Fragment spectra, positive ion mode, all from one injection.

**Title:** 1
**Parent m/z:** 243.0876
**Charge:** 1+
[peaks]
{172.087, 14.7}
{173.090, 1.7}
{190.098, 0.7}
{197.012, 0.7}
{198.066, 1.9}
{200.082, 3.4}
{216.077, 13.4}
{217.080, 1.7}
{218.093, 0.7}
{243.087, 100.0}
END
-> C12H10N4O2, seen as [M+H]+. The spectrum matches lumichrome, Cc1cc2nc3nc(O)nc(O)c3nc2cc1C (MSI level 2). Compound class: Pteridines and derivatives. Eluted at 2.7 min.
Peak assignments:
243.087 = C12H11N4O2+ precursor
216.077 = C11H10N3O2+ loss of HCN
200.082 = C11H10N3O+ loss of HNCO
198.066 = C11H8N3O+ loss of CH3NO
172.087 = C10H10N3+ loss of C2HNO2

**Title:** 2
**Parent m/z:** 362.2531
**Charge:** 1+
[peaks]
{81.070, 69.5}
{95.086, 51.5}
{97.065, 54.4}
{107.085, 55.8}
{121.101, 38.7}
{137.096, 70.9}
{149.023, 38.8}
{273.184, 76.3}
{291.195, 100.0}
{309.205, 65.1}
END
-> Composition C18H36NO6+; not identified further. Eluted at 2.9 min.
Peak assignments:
309.205 = C18H29O4+ loss of 2 H2O + NH3
291.195 = C18H27O3+ loss of H9NO3
273.184 = C18H25O2+ loss of H11NO4
149.023 = C8H5O3+
137.096 = C9H13O+
121.101 = C9H13+
107.085 = C8H11+
97.065 = C6H9O+
95.086 = C7H11+
81.070 = C6H9+

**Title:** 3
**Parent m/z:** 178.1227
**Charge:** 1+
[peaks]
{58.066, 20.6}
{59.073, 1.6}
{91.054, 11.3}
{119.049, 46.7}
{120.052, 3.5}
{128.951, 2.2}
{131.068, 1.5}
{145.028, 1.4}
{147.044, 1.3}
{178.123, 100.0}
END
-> Composition C11H16NO+; not identified further. Class: Benzene and substituted derivatives. Eluted at 2.7 min.
Peak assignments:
178.123 = C11H16NO+ precursor
119.049 = C8H7O+ loss of C3H9N
91.054 = C7H7+ loss of C4H9NO
58.066 = C3H8N+
Structure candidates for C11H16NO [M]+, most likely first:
(3-formylphenyl)methyl-trimethylazanium, C[N+](C)(C)Cc1cccc(C=O)c1, p=34%
(2-formylphenyl)methyl-trimethylazanium, C[N+](C)(C)Cc1ccccc1C=O, p=27%
trimethyl(phenacyl)azanium, C[N+](C)(C)CC(=O)c1ccccc1, p=16%
(4-formylphenyl)methyl-trimethylazanium, C[N+](C)(C)Cc1ccc(C=O)cc1, p=4%
something else, p=19%

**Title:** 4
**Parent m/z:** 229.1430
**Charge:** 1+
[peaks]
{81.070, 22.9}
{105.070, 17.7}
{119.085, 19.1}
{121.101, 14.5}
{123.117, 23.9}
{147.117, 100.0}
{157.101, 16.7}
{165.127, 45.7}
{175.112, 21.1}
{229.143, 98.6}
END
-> Tentative: FA 12:2;O2 (C12H20O4, [M+H]+). Compound class: fatty acid. Eluted at 2.8 min.
Peak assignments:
229.143 = C12H21O4+ precursor
175.112 = C12H15O+ loss of 3 H2O
165.127 = C11H17O+ loss of CH2O2 + H2O
157.101 = C12H13+ loss of H8O4
147.117 = C11H15+ loss of CH6O4
123.117 = C9H15+
121.101 = C9H13+
119.085 = C9H11+
105.070 = C8H9+
81.070 = C6H9+

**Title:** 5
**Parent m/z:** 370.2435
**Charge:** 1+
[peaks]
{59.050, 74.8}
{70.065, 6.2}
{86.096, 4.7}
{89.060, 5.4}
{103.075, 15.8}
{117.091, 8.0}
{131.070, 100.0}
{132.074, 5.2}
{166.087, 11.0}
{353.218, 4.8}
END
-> C16H36NO8+; most likely C16H32O8 as [M+NH4]+. No structure assigned. Eluted at 2.8 min.
Peak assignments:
353.218 = C16H33O8+ loss of NH3
166.087 = C9H12NO2+
131.070 = C6H11O3+
117.091 = C6H13O2+
103.075 = C5H11O2+
89.060 = C4H9O2+
59.050 = C3H7O+

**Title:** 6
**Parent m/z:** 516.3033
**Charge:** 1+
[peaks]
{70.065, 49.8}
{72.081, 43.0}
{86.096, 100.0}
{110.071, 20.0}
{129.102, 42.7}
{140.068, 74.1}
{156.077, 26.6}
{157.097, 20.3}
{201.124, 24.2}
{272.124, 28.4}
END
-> Composition C23H42N5O8+; not identified further. Eluted at 2.7 min.
Peak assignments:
272.124 = C11H18N3O5+
201.124 = C9H17N2O3+
157.097 = C7H13N2O2+
156.077 = C6H10N3O2+
140.068 = C5H8N4O+•
129.102 = C6H13N2O+
110.071 = C5H8N3+
86.096 = C5H12N+
72.081 = C4H10N+
70.065 = C4H8N+

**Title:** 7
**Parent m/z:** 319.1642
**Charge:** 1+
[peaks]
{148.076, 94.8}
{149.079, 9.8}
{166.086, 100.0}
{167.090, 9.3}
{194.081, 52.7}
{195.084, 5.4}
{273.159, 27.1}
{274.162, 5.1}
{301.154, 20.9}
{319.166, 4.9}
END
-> Composition C17H23N2O4+; not identified further. Eluted at 3.0 min.
Peak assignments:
319.166 = C17H23N2O4+ precursor
301.154 = C17H21N2O3+ loss of H2O
273.159 = C16H21N2O2+ loss of CH2O2
194.081 = C10H12NO3+
166.086 = C9H12NO2+
148.076 = C9H10NO+

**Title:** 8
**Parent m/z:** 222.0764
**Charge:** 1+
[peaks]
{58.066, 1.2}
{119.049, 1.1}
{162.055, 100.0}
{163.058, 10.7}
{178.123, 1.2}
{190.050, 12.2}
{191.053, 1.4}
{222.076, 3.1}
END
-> C11H12NO4+; most likely C11H11NO4 as [M+H]+. No structure assigned. Eluted at 2.3 min.
Peak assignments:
222.076 = C11H12NO4+ precursor
190.050 = C10H8NO3+ loss of CH4O
162.055 = C9H8NO2+ loss of C2H4O2
Structure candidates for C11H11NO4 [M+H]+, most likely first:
Methyl 5-hydroxyoxindole-3-acetate, COC(=O)CC1C(=O)Nc2ccc(O)cc21, p=12%
something else, p=88%

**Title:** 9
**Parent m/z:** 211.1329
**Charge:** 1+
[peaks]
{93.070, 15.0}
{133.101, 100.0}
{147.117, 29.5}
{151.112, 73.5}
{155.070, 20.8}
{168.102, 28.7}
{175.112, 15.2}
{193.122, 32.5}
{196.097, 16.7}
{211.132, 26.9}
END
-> Composition C12H19O3+; not identified further. Eluted at 2.3 min.
Peak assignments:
211.132 = C12H19O3+ precursor
193.122 = C12H17O2+ loss of H2O
175.112 = C12H15O+ loss of 2 H2O
155.070 = C8H11O3+ loss of C4H8
151.112 = C10H15O+ loss of C2H4O2
147.117 = C11H15+ loss of CH2O2 + H2O
133.101 = C10H13+ loss of C2H6O3
93.070 = C7H9+

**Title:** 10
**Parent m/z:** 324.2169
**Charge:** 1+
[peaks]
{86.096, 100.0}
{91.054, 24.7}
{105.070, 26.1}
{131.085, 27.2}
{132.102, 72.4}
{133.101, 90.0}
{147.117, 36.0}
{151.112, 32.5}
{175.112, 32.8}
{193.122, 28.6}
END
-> [M+H]+ of C18H29NO4: JA-L-Ile, CCC=CCC1C(=O)CCC1CC(=O)NC(C(=O)O)C(C)CC, or an isomer much like it. Class: Carboxylic acids and derivatives. Eluted at 2.8 min.
Peak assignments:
193.122 = C12H17O2+
175.112 = C12H15O+
151.112 = C10H15O+
147.117 = C11H15+
133.101 = C10H13+
132.102 = C6H14NO2+
131.085 = C10H11+
105.070 = C8H9+
91.054 = C7H7+
86.096 = C5H12N+
Structure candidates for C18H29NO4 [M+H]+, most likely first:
JA-L-Ile, CCC=CCC1C(=O)CCC1CC(=O)NC(C(=O)O)C(C)CC, p=92%
CCC=CCC1C(=O)CCC1CC(=O)NC(CC(C)C)C(=O)O, p=3%
something else, p=5%

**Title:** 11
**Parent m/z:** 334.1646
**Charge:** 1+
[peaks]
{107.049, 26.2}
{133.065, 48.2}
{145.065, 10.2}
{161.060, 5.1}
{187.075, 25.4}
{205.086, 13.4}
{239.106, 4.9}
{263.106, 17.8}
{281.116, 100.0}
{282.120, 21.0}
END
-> C18H24NO5+; most likely C18H20O5 as [M+NH4]+. No structure assigned. Eluted at 2.7 min.
Peak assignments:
281.116 = C18H17O3+ loss of 2 H2O + NH3
263.106 = C18H15O2+ loss of H9NO3
239.106 = C16H15O2+ loss of C2H9NO3
205.086 = C12H13O3+
187.075 = C12H11O2+
161.060 = C10H9O2+
145.065 = C10H9O+
133.065 = C9H9O+
107.049 = C7H7O+

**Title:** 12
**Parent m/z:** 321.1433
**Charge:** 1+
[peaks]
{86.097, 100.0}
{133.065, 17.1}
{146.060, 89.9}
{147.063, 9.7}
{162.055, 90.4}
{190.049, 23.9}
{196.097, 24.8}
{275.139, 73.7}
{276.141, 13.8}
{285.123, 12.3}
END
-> C16H21N2O5+; most likely C16H20N2O5 as [M+H]+. No structure assigned. Class: Carboxylic acids and derivatives. Eluted at 2.7 min.
Peak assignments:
285.123 = C16H17N2O3+ loss of 2 H2O
275.139 = C15H19N2O3+ loss of CH2O2
196.097 = C10H14NO3+
190.049 = C10H8NO3+
162.055 = C9H8NO2+
146.060 = C9H8NO+
133.065 = C9H9O+
86.097 = C5H12N+

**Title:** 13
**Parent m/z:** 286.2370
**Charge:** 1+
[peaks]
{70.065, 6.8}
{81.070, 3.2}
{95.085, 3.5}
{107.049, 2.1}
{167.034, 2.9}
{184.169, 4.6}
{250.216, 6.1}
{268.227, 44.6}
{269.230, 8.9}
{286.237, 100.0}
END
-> C16H32NO3+; most likely C16H31NO3 as [M+H]+. No structure assigned. Eluted at 2.8 min.
Peak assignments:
286.237 = C16H32NO3+ precursor
268.227 = C16H30NO2+ loss of H2O
250.216 = C16H28NO+ loss of 2 H2O
184.169 = C11H22NO+
107.049 = C7H7O+
95.085 = C7H11+
81.070 = C6H9+
70.065 = C4H8N+
Structure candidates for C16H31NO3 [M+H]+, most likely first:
CC1NC(CCCCCCCCCC(=O)O)CCC1O (in silico), p=13%
something else, p=87%

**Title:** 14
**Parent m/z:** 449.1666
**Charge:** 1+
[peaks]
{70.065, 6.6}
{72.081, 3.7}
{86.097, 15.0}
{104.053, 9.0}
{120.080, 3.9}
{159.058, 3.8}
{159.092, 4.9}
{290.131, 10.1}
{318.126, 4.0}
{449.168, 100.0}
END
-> C23H26N2NaO6+; most likely C23H26N2O6 as [M+Na]+. No structure assigned. This ion alone may not settle the call. Eluted at 2.9 min.
Peak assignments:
449.168 = C23H26N2NaO6+ precursor
290.131 = C20H18O2+•
159.092 = C10H11N2+
120.080 = C8H10N+
86.097 = C5H12N+
72.081 = C4H10N+
70.065 = C4H8N+

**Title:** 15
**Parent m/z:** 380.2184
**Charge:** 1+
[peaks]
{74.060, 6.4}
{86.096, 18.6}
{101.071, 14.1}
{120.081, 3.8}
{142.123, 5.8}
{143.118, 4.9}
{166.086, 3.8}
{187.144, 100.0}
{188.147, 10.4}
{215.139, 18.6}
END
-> C19H30N3O5+; most likely C19H29N3O5 as [M+H]+. No structure assigned. Class: Polypeptides. Eluted at 2.4 min.
Peak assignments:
215.139 = C10H19N2O3+
187.144 = C9H19N2O2+
143.118 = C7H15N2O+
142.123 = C8H16NO+
101.071 = C4H9N2O+
86.096 = C5H12N+
74.060 = C3H8NO+
Structure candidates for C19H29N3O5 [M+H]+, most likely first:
Thr-Ile-Phe, CCC(C)C(NC(=O)C(N)C(C)O)C(=O)NC(Cc1ccccc1)C(=O)O, p=44%
Thr-Leu-Phe, CC(C)CC(NC(=O)C(N)C(C)O)C(=O)NC(Cc1ccccc1)C(=O)O, p=7%
something else, p=49%

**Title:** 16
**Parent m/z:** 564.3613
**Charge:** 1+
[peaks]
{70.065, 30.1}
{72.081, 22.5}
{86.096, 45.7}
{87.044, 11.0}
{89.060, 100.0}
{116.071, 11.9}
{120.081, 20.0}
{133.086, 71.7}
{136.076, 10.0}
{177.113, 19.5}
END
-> Composition C24H54NO13+; not identified further. Class: Organooxygen compounds. Eluted at 2.4 min.
Peak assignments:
177.113 = C8H17O4+
133.086 = C6H13O3+
89.060 = C4H9O2+
87.044 = C4H7O2+

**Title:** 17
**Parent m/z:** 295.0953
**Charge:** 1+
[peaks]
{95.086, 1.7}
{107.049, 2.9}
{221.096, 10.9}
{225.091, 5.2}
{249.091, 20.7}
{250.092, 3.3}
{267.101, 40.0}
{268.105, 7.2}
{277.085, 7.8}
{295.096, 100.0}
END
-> Composition C18H15O4+; not identified further. Eluted at 2.9 min.
Peak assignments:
295.096 = C18H15O4+ precursor
277.085 = C18H13O3+ loss of H2O
267.101 = C17H15O3+ loss of CO
249.091 = C17H13O2+ loss of CH2O2
225.091 = C15H13O2+ loss of C3H2O2
221.096 = C16H13O+ loss of C2H2O3
107.049 = C7H7O+

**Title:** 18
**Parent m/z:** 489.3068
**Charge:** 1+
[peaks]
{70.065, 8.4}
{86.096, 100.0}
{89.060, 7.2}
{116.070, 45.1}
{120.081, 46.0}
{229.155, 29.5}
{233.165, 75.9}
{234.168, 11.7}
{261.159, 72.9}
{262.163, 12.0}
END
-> C26H41N4O5+; most likely C26H40N4O5 as [M+H]+. No structure assigned. Class: Polypeptides. Eluted at 2.9 min.
Peak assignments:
261.159 = C15H21N2O2+
233.165 = C14H21N2O+
229.155 = C11H21N2O3+
120.081 = C8H10N+
116.070 = C5H10NO2+
86.096 = C5H12N+
70.065 = C4H8N+
Structure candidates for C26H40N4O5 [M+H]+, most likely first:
CCC(C)C(N)C(=O)NC(Cc1ccccc1)C(=O)NC(C(=O)N1CCCC1C(=O)O)C(C)CC (in silico), p=9%
CCC(C)C(N)C(=O)NC(Cc1ccccc1)C(=O)NC(CC(C)C)C(=O)N1CCCC1C(=O)O (in silico), p=3%
CCC(C)C(NC(=O)C(Cc1ccccc1)NC(=O)C(N)CC(C)C)C(=O)N1CCCC1C(=O)O (in silico), p=3%
something else, p=85%

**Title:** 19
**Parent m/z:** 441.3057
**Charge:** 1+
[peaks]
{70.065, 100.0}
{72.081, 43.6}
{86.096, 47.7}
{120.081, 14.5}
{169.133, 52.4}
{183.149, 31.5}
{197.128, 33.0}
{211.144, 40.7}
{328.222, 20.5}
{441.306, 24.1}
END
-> C22H41N4O5+; most likely C22H40N4O5 as [M+H]+. No structure assigned. Eluted at 2.7 min.
Peak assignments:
441.306 = C22H41N4O5+ precursor
328.222 = C16H30N3O4+
211.144 = C11H19N2O2+
197.128 = C10H17N2O2+
183.149 = C10H19N2O+
169.133 = C9H17N2O+
120.081 = C8H10N+
86.096 = C5H12N+
72.081 = C4H10N+
70.065 = C4H8N+

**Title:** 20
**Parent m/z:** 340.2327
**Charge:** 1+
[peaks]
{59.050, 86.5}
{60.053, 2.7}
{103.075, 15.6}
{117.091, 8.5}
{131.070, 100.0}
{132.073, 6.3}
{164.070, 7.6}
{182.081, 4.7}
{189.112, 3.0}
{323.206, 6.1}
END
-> C15H34NO7+; most likely C15H30O7 as [M+NH4]+. No structure assigned. Class: Organooxygen compounds. Eluted at 2.9 min.
Peak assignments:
323.206 = C15H31O7+ loss of NH3
182.081 = C9H12NO3+
164.070 = C9H10NO2+
131.070 = C6H11O3+
117.091 = C6H13O2+
103.075 = C5H11O2+
59.050 = C3H7O+
Structure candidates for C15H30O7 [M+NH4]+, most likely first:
CC(O)COC(C)COC(C)COC(C)COC(C)C(=O)O (in silico), p=17%
something else, p=83%

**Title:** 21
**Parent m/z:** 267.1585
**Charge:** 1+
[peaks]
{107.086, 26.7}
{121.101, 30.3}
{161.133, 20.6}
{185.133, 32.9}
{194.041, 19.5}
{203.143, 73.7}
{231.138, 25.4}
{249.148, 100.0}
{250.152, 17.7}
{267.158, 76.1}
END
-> C15H23O4+; most likely C15H22O4 as [M+H]+. No structure assigned. Eluted at 2.9 min.
Peak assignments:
267.158 = C15H23O4+ precursor
249.148 = C15H21O3+ loss of H2O
231.138 = C15H19O2+ loss of 2 H2O
203.143 = C14H19O+ loss of CH2O2 + H2O
185.133 = C14H17+ loss of CH6O4
161.133 = C12H17+
121.101 = C9H13+
107.086 = C8H11+

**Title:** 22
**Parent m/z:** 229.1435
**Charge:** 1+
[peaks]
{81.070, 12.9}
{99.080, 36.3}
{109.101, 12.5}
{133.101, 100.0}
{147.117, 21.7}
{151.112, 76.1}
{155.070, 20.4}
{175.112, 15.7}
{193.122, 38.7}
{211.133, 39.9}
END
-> C12H21O4+; most likely C12H20O4 as [M+H]+. No structure assigned. Eluted at 2.3 min.
Peak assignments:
211.133 = C12H19O3+ loss of H2O
193.122 = C12H17O2+ loss of 2 H2O
175.112 = C12H15O+ loss of 3 H2O
155.070 = C8H11O3+ loss of C4H10O
151.112 = C10H15O+ loss of C2H6O3
147.117 = C11H15+ loss of CH6O4
133.101 = C10H13+ loss of C2H8O4
109.101 = C8H13+
99.080 = C6H11O+
81.070 = C6H9+
Structure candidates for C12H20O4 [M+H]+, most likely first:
11-hydroxy-9,10-dihydrojasmonic acid, CC(O)CCCC1C(=O)CCC1CC(=O)O, p=9%
12-hydroxy-9,10-dihydrojasmonic acid, O=C(O)CC1CCC(=O)C1CCCCCO, p=6%
CCC(O)CCC1C(=O)CCC1CC(=O)O (in silico), p=3%
something else, p=82%

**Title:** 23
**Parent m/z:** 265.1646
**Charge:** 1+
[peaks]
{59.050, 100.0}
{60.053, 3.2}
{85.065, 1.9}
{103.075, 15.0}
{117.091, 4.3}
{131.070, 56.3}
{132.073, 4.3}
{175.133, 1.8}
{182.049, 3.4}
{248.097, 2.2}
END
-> C12H25O6+; most likely C12H24O6 as [M+H]+. No structure assigned. Eluted at 2.5 min.
Peak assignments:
131.070 = C6H11O3+
117.091 = C6H13O2+
103.075 = C5H11O2+
59.050 = C3H7O+
Structure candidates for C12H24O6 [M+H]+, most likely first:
CC(O)COC(C)COC(C)COC(C)C(=O)O (in silico), p=16%
2-[2-(2-hydroxypropoxy)propoxy]propyl 2-hydroxypropanoate, CC(O)COC(C)COC(C)COC(=O)C(C)O, p=11%
CC(CO)OCC(C)OCC(C)OCC(O)C=O, p=3%
something else, p=70%

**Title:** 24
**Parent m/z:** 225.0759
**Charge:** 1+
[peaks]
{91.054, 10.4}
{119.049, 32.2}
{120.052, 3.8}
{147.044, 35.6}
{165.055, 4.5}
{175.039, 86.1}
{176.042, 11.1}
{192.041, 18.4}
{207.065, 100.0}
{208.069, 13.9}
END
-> Neutral formula C11H12O5 ([M+H]+); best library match Sinapic acid, SMILES COc1cc(C=CC(=O)O)cc(OC)c1O. (Phenylpropanoids and polyketides > Cinnamic acids and derivatives). Eluted at 2.4 min.
Peak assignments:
207.065 = C11H11O4+ loss of H2O
192.041 = C10H8O4+•
175.039 = C10H7O3+ loss of CH6O2
165.055 = C9H9O3+ loss of C2H4O2
147.044 = C9H7O2+ coumaroyl acylium
119.049 = C8H7O+
91.054 = C7H7+ benzyl/tropylium

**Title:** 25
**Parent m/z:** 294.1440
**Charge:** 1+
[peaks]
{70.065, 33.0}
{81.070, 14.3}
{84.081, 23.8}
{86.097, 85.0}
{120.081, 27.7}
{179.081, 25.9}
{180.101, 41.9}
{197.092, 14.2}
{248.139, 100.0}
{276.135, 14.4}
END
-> C14H20N3O4+; most likely C14H19N3O4 as [M+H]+. No structure assigned. Eluted at 2.7 min.
Peak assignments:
276.135 = C14H18N3O3+ loss of H2O
248.139 = C13H18N3O2+ loss of CH2O2
197.092 = C9H13N2O3+ loss of C5H7NO
180.101 = C10H14NO2+
179.081 = C9H11N2O2+
120.081 = C8H10N+
86.097 = C5H12N+
84.081 = C5H10N+
81.070 = C6H9+
70.065 = C4H8N+

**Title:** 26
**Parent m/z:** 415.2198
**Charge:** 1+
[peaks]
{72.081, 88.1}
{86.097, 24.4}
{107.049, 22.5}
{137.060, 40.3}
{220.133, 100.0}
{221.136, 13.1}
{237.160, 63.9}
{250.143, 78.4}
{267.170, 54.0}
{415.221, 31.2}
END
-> C23H31N2O5+; most likely C23H30N2O5 as [M+H]+. No structure assigned. Class: Phenols. Eluted at 2.8 min.
Peak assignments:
415.221 = C23H31N2O5+ precursor
267.170 = C14H23N2O3+
250.143 = C14H20NO3+
237.160 = C13H21N2O2+
220.133 = C13H18NO2+
137.060 = C8H9O2+
107.049 = C7H7O+
86.097 = C5H12N+
72.081 = C4H10N+
Structure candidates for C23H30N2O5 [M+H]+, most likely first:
COc1cc(CCC(=O)NCCCCNC(=O)CCc2ccc(O)cc2)ccc1O (in silico), p=21%
something else, p=79%

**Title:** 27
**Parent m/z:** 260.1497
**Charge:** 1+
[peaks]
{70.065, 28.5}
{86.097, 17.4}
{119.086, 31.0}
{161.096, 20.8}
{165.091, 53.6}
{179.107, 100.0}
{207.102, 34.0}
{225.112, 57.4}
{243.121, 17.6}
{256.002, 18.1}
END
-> Composition C12H22NO5+; not identified further. Eluted at 2.3 min.
Peak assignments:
243.121 = C12H19O5+ loss of NH3
225.112 = C12H17O4+ loss of H2O + NH3
207.102 = C12H15O3+ loss of 2 H2O + NH3
179.107 = C11H15O2+ loss of CH7NO3
165.091 = C10H13O2+ loss of C2H9NO3
161.096 = C11H13O+ loss of CH9NO4
119.086 = C9H11+

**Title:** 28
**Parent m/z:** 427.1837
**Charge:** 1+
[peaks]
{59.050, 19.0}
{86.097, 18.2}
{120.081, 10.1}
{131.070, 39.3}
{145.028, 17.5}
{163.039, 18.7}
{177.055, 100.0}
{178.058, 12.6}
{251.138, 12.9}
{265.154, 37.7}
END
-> C23H27N2O6+; most likely C23H26N2O6 as [M+H]+. No structure assigned. Eluted at 2.9 min.
Peak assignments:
265.154 = C14H21N2O3+
251.138 = C13H19N2O3+
177.055 = C10H9O3+
163.039 = C9H7O3+
145.028 = C9H5O2+
131.070 = C6H11O3+
120.081 = C8H10N+
86.097 = C5H12N+
59.050 = C3H7O+
Structure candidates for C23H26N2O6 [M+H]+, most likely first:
COc1cc(C=CC(=O)NCCCCNC(=O)C=Cc2ccc(O)c(O)c2)ccc1O (in silico), p=15%
something else, p=85%

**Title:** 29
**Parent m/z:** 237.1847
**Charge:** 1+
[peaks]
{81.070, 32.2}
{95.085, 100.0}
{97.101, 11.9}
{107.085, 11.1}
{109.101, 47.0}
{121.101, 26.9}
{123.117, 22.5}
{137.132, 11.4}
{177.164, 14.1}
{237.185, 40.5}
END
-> C15H25O2+; most likely C15H24O2 as [M+H]+. No structure assigned. Eluted at 2.9 min.
Peak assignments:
237.185 = C15H25O2+ precursor
177.164 = C13H21+ loss of C2H4O2
137.132 = C10H17+
123.117 = C9H15+
121.101 = C9H13+
109.101 = C8H13+
107.085 = C8H11+
97.101 = C7H13+
95.085 = C7H11+
81.070 = C6H9+

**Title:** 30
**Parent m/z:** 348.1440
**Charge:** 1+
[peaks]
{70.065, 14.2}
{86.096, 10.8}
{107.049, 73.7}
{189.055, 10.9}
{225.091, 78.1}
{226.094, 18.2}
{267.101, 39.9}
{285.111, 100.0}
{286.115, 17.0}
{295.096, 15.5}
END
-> C18H22NO6+; most likely C18H18O6 as [M+NH4]+. No structure assigned. Eluted at 2.8 min.
Peak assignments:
295.096 = C18H15O4+ loss of 2 H2O + NH3
285.111 = C17H17O4+ loss of CH5NO2
267.101 = C17H15O3+ loss of CH7NO3
225.091 = C15H13O2+
189.055 = C11H9O3+
107.049 = C7H7O+

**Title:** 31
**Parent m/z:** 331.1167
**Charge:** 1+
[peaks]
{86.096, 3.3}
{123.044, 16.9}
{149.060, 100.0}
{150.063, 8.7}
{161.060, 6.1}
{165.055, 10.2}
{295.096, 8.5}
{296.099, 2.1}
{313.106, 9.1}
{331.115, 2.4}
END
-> C18H19O6+; most likely C18H18O6 as [M+H]+. No structure assigned. Class: Furanoid lignans. Eluted at 2.5 min.
Peak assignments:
331.115 = C18H19O6+ precursor
313.106 = C18H17O5+ loss of H2O
295.096 = C18H15O4+ loss of 2 H2O
165.055 = C9H9O3+
161.060 = C10H9O2+
149.060 = C9H9O2+
123.044 = C7H7O2+
Structure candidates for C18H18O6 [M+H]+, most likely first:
3,4-bis[(3,4-dihydroxyphenyl)methyl]oxolan-2-one, O=C1OCC(Cc2ccc(O)c(O)c2)C1Cc1ccc(O)c(O)c1, p=13%
O=C1OCC(Cc2cc(O)cc(O)c2)C1Cc1cc(O)cc(O)c1 (in silico), p=6%
something else, p=81%

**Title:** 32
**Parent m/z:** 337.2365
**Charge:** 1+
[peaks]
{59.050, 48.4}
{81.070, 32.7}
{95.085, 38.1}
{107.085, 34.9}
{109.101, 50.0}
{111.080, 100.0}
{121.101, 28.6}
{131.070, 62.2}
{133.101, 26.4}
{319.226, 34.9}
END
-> Formula only (level 4): ion C20H33O4+; adduct uncertain. Eluted at 3.0 min.
Peak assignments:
319.226 = C20H31O3+ loss of H2O
133.101 = C10H13+
131.070 = C6H11O3+
121.101 = C9H13+
111.080 = C7H11O+
109.101 = C8H13+
107.085 = C8H11+
95.085 = C7H11+
81.070 = C6H9+
59.050 = C3H7O+

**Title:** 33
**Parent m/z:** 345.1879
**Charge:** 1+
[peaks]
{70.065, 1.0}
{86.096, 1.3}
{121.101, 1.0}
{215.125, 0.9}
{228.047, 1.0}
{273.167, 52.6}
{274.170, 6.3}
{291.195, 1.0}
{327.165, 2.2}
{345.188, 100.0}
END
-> C15H30NaO7+; most likely C15H30O7 as [M+Na]+. No structure assigned. Eluted at 2.9 min.
Peak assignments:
345.188 = C15H30NaO7+ precursor
273.167 = C12H26NaO5+ loss of C3H4O2
Structure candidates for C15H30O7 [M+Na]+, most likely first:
CC(O)COC(C)COC(C)COC(C)COCCC(=O)O, p=22%
CC(O)COC(C)COC(C)COC(C)COC(C)C(=O)O (in silico), p=12%
CCCCOCCOCCOCCOCCOCCC(=O)O, p=7%
something else, p=59%

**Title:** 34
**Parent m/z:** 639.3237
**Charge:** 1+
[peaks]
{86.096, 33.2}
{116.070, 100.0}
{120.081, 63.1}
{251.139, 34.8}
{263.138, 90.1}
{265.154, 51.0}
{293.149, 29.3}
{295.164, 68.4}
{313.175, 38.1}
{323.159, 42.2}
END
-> C30H47N4O11+; most likely C30H46N4O11 as [M+H]+. No structure assigned. Class: Carboxylic acids and derivatives. Eluted at 2.5 min.
Peak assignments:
323.159 = C16H23N2O5+
313.175 = C15H25N2O5+
295.164 = C15H23N2O4+
293.149 = C15H21N2O4+
265.154 = C14H21N2O3+
263.138 = C14H19N2O3+
251.139 = C13H19N2O3+
120.081 = C8H10N+
116.070 = C5H10NO2+
86.096 = C5H12N+
Structure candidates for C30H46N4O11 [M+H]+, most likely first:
CC(C)CC(NC(=O)C(NCC(=O)C(O)C(O)C(O)CO)C(C)O)C(=O)NC(Cc1ccccc1)C(=O)N1CCCC1C(=O)O (in silico), p=18%
something else, p=82%

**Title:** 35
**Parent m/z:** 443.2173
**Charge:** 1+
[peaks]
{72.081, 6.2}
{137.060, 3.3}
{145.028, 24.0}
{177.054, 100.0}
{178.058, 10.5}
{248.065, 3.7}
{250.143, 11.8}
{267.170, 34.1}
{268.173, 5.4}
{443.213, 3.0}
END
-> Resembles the [M+H]+ spectrum of Diferuloyl putrescine (COc1cc(C=CC(=O)NCCCCNC(=O)C=Cc2ccc(O)c(OC)c2)ccc1O, m/z 441.2020); the precursor differs by +H2. So [M+H]+ of C24H30N2O6. Suggests two more hydrogens (a reduced form). The scaffold is a hypothesis. Eluted at 3.0 min.
Peak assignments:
443.213 = C24H31N2O6+ precursor
267.170 = C14H23N2O3+
250.143 = C14H20NO3+
177.054 = C10H9O3+
145.028 = C9H5O2+

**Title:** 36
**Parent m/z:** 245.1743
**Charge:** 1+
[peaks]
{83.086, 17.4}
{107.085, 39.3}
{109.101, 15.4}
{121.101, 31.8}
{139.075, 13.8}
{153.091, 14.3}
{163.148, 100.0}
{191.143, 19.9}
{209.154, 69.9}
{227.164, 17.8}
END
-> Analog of 3-hydroxylauric acid (CCCCCCCCCC(O)CC(=O)O); mass difference +27.9949, +CO. That gives C13H24O4 ([M+H]+). Treat the relationship as a lead only. Eluted at 2.4 min.
Peak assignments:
227.164 = C13H23O3+ loss of H2O
209.154 = C13H21O2+ loss of 2 H2O
191.143 = C13H19O+ loss of 3 H2O
163.148 = C12H19+ loss of CH6O4
121.101 = C9H13+
109.101 = C8H13+
107.085 = C8H11+
83.086 = C6H11+

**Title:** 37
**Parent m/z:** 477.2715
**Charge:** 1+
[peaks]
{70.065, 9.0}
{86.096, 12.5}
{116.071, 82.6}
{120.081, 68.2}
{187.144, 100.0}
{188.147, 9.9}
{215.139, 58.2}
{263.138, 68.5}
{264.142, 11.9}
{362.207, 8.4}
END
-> C24H37N4O6+; most likely C24H36N4O6 as [M+H]+. No structure assigned. Class: Polypeptides. Eluted at 2.6 min.
Peak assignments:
362.207 = C19H28N3O4+
263.138 = C14H19N2O3+
215.139 = C10H19N2O3+
187.144 = C9H19N2O2+
120.081 = C8H10N+
116.071 = C5H10NO2+
86.096 = C5H12N+
70.065 = C4H8N+
Structure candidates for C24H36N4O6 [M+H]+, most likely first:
CCC(C)C(NC(=O)C(N)C(C)O)C(=O)NC(Cc1ccccc1)C(=O)N1CCCC1C(=O)O (in silico), p=13%
CC(C)CC(NC(=O)C(N)C(C)O)C(=O)NC(Cc1ccccc1)C(=O)N1CCCC1C(=O)O (in silico), p=8%
something else, p=79%

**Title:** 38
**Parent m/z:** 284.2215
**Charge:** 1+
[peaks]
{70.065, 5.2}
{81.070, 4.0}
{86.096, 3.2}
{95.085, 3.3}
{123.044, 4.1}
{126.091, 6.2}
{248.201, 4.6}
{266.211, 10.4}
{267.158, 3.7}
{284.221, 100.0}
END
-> C16H30NO3+; most likely C16H29NO3 as [M+H]+. No structure assigned. Eluted at 2.6 min.
Peak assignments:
284.221 = C16H30NO3+ precursor
266.211 = C16H28NO2+ loss of H2O
248.201 = C16H26NO+ loss of 2 H2O
126.091 = C7H12NO+
123.044 = C7H7O2+
95.085 = C7H11+
86.096 = C5H12N+
81.070 = C6H9+
70.065 = C4H8N+

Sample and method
Source: Mus musculus
MS platform: Q Exactive
Preparation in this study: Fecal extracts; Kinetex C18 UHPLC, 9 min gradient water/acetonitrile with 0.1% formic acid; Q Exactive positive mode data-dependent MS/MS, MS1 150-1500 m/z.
Sample metadata: method: C18 UHPLC, Q Exactive, positive mode; strain: C57BL/6N; material: feces
Study: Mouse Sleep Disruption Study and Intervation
Tags: Sleep Disruption
MassIVE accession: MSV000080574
